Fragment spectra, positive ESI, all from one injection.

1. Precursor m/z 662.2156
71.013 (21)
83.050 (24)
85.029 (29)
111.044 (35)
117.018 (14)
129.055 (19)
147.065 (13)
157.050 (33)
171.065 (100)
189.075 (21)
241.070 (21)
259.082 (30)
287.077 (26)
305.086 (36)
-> C24H40NO20+; most likely C24H36O20 as [M+NH4]+. No structure assigned. Likely class: Organooxygen compounds. RT 1.9 min.
Peaks:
m/z 287.077 C12H15O8+
m/z 259.082 C11H15O7+
m/z 241.070 C11H13O6+
m/z 189.075 C8H13O5+
m/z 171.065 C8H11O4+
m/z 157.050 C7H9O4+
m/z 147.065 C6H11O4+
m/z 129.055 C6H9O3+
m/z 117.018 C4H5O4+
m/z 111.044 C6H7O2+
m/z 85.029 C4H5O2+
m/z 83.050 C5H7O+
m/z 71.013 C3H3O2+

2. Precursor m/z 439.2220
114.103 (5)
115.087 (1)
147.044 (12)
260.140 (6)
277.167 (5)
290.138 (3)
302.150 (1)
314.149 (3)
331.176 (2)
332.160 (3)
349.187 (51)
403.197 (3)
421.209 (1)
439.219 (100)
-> Unassigned. RT 1.9 min.

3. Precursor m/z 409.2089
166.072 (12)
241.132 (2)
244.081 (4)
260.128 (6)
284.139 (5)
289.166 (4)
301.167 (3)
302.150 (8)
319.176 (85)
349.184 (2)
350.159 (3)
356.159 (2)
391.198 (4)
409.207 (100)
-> No annotation. RT 2.0 min.

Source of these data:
Source: Praecereus saxicola
Acquired on: Orbitrap Fusion
Study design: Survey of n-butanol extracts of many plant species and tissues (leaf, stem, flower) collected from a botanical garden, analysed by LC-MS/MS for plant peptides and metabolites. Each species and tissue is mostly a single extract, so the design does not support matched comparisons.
Material: leaf
Setting: botanical garden, adult live plants
Title: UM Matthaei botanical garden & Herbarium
Tags: Plant peptides
